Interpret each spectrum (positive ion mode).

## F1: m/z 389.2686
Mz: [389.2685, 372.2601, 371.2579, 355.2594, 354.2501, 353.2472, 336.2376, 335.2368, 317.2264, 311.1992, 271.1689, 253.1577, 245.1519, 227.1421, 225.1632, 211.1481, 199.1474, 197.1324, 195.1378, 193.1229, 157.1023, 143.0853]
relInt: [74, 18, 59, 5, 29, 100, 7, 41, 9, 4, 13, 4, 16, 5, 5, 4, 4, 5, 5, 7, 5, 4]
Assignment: Main product ions: 371.2579 C24H35O3+, 353.2472 C24H33O2+, 335.2368 C24H31O+, 245.1519 C16H21O2+. The ion is C24H37O4+. Likely class: Steroids and steroid derivatives. RT = 4.2 min

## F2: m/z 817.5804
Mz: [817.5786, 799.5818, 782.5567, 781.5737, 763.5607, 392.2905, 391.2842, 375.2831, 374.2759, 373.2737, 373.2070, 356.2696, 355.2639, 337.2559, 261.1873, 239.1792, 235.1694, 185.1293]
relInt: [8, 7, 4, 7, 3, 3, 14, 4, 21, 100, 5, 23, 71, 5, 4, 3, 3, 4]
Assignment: Best ion formula, uncertain: C48H81O10+. RT = 4.2 min.
Chance of each structure for C24H40O5 [2M+H]+: cholic acid, CC(CCC(=O)O)C1CCC2C3C(O)CC4CC(O)CCC4(C)C3CC(O)C12C 0.30; something else 0.70

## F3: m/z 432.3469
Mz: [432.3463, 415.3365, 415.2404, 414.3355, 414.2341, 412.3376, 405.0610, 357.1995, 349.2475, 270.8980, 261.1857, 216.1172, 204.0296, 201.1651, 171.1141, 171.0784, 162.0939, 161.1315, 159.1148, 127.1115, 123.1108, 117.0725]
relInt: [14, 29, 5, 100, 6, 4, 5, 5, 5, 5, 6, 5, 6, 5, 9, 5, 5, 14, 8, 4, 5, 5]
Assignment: The ion is C27H46NO3+. RT = 4.0 min

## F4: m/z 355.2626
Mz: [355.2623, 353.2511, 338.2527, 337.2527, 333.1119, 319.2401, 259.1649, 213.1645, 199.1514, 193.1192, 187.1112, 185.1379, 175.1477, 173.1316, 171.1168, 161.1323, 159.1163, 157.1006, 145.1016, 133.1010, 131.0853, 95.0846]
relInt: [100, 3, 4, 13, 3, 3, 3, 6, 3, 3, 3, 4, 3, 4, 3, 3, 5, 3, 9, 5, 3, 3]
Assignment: Peaks explained: 337.2527 C24H33O+, 145.1016 C11H13+. The ion is C24H35O2+. Possibly formed in the source. RT = 3.7 min

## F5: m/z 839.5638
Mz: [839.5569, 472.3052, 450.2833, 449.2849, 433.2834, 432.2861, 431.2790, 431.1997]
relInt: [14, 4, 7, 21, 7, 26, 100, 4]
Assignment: The ion is C48H80NaO10+. RT = 4.2 min

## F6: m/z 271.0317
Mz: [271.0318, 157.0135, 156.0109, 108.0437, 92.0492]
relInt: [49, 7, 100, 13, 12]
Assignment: Level 2: sulfamethizole | C9H10N4O2S2 | [M+H]+ | Cc1nnc(NS(=O)(=O)c2ccc(N)cc2)s1. (Benzenoids / Benzene and substituted derivatives). RT = 2.2 min

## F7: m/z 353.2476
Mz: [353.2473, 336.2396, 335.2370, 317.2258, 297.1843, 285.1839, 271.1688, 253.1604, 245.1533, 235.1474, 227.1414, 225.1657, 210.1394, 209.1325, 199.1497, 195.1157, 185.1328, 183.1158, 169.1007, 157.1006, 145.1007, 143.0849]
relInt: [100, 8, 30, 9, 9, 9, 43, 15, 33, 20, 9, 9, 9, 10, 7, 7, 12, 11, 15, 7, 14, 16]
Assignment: Fragments: 335.2370 C24H31O+, 271.1688 C18H23O2+, 245.1533 C16H21O2+, 235.1474 C18H19+, 169.1007 C13H13+, 143.0849 C11H11+. The ion is C24H33O2+. Likely class: Steroids and steroid derivatives. Possibly formed in the source. RT = 4.2 min

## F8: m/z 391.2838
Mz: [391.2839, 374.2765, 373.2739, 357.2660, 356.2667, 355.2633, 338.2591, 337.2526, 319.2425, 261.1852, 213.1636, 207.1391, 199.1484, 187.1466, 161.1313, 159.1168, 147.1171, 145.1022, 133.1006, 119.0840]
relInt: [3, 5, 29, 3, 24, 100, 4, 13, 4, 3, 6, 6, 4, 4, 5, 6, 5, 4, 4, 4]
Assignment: The ion is C24H39O4+. Likely class: Steroids and steroid derivatives. RT = 3.9 min

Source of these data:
Organism: Homo sapiens
MS platform: impact
Run details: method: C18 reverse phase, ESI positive, Maxis Impact HD; extract: ethanol-water (9:1); clinical group: healthy; time: day 12; material: feces
Data set: Malawi Legume Study
